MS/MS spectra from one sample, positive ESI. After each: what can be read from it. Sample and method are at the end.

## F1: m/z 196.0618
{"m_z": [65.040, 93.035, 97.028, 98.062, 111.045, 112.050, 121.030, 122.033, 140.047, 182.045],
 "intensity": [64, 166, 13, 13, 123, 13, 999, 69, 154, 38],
 "ann": ["C5H5+", "C6H5O+", "", "", "C6H7O2+ loss of C3H3NO2", "", "C7H5O2+ loss of C2H5NO2", "", "", ""]}
-> The ion is C9H10NO4+. Elutes at 0.9 min.

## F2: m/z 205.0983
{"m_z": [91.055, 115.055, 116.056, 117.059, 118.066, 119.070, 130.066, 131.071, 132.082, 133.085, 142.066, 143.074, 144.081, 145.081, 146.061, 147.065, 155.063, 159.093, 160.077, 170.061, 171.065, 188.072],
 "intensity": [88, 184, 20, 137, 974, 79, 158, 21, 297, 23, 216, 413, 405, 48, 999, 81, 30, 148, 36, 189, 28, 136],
 "ann": ["C7H7+", "C9H7+ loss of C2H6N2O2", "", "C8H7N+•", "C8H8N+ from *c1c[nH]c2ccccc12", "", "C9H8N+ indolylmethyl (quinolinium)", "", "C9H10N+ from *Cc1c[nH]c2ccccc12", "", "C10H8N+ loss of CH5NO2", "C10H9N+•", "C10H10N+ loss of CH3NO2", "", "C9H8NO+ loss of C2H5NO", "", "", "C10H11N2+ tryptophan immonium", "", "C11H8NO+ loss of H2O + NH3", "", "C11H10NO2+ loss of NH3"]}
-> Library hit: Tryptophan; C11H12N2O2; [M+H]+; NC(Cc1c[nH]c2ccccc12)C(=O)O. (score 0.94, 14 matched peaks). Elutes at 1.0 min.

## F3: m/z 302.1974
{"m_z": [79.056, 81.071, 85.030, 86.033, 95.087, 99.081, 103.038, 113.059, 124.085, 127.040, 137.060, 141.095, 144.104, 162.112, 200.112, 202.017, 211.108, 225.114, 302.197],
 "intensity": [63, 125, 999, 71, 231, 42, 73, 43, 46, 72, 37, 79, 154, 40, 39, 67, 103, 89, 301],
 "ann": ["", "C6H9+", "C4H5O2+", "", "C7H11+", "C6H11O+", "", "", "", "C6H7O3+", "", "", "C7H14NO2+", "", "", "", "", "C12H17O4+ loss of C3H11NO", "C15H28NO5+ precursor"]}
-> Level 3: CAR 8:1;O | C15H27NO5 | [M+H]+. Elutes at 1.1 min.

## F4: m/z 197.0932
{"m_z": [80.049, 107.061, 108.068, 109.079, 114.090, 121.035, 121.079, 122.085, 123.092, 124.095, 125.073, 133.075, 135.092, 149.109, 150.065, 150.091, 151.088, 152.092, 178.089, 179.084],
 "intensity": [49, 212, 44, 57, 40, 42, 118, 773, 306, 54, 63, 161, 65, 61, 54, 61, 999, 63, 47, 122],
 "ann": ["", "C6H7N2+ loss of C3H6O3", "", "", "", "", "", "C7H10N2+•", "C7H11N2+ loss of C2H2O3", "", "C6H9N2O+ loss of C3H4O2", "", "C8H11N2+ loss of CH2O3", "", "", "", "C8H11N2O+ loss of CH2O2", "", "", "C9H11N2O2+ loss of H2O"]}
-> C9H13N2O3+; most likely C9H12N2O3 as [M+H]+. No structure assigned. Elutes at 1.2 min.

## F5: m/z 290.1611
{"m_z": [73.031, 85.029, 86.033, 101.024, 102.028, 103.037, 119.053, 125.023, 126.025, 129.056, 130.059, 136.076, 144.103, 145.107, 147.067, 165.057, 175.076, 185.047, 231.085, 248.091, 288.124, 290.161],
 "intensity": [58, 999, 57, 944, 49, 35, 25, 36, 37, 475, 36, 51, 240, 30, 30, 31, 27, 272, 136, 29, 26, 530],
 "ann": ["", "C4H5O2+", "", "C4H5O3+", "", "", "", "", "", "C6H9O3+", "", "C8H10NO+", "C7H14NO2+", "", "", "", "", "", "", "", "", "C13H24NO6+ precursor"]}
-> [M+H]+ of CAR 6:1;O2, C13H23NO6 (rule-based lipid annotation). Elutes at 1.3 min.

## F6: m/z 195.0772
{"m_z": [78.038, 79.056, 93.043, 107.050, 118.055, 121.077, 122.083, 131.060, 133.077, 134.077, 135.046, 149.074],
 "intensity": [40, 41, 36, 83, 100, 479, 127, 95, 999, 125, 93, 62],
 "ann": ["", "C6H7+", "", "C7H7O+ loss of C2H4N2O2", "", "C7H9N2+ loss of C2H2O3", "", "", "C8H9N2+ loss of CH2O3", "", "C8H7O2+ loss of CH4N2O", ""]}
-> C9H11N2O3+; most likely C9H10N2O3 as [M+H]+. No structure assigned. Elutes at 1.3 min.

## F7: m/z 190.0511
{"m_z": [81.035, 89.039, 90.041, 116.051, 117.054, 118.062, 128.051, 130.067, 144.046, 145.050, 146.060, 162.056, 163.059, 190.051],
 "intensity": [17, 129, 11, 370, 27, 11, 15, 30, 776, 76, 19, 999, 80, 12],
 "ann": ["", "C7H5+", "", "C8H6N+ loss of C2H2O3", "", "", "", "", "C9H6NO+ loss of CH2O2", "", "", "C9H8NO2+ loss of CO", "", "C10H8NO3+ precursor"]}
-> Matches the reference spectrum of Kynurenic acid. Formula C10H7NO3, ion [M+H]+, structure O=C(O)c1cc(O)c2ccccc2n1. Alternative with the same formula: 1-oxo-1,2-dihydroisoquinoline-3-carboxylic acid (O=C(O)c1cc2ccccc2c(=O)[nH]1). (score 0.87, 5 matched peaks). Elutes at 1.4 min.

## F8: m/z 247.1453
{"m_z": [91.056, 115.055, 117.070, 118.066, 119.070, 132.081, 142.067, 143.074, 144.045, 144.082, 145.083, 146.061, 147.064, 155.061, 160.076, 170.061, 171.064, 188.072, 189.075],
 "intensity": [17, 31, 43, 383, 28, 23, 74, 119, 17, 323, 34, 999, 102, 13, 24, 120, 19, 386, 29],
 "ann": ["", "", "C9H9+", "C8H8N+", "", "", "C10H8N+", "C10H9N+•", "", "C10H10N+", "", "C9H8NO+", "", "", "", "C11H8NO+ loss of C3H11NO", "", "C11H10NO2+ loss of C3H9N", ""]}
-> The ion is C14H19N2O2+. Class: Carboxylic acids and derivatives. Elutes at 1.5 min.

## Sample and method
Organism: Homo sapiens
MS platform: maXis
Study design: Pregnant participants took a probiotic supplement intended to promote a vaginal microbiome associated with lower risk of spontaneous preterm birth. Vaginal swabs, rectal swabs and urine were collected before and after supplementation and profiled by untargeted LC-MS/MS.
Method: C18 RP-UHPLC, positive, Bruker maXis Impact
Treatment: after probiotic supplement
Clinical group: pregnant
Material: urine
Data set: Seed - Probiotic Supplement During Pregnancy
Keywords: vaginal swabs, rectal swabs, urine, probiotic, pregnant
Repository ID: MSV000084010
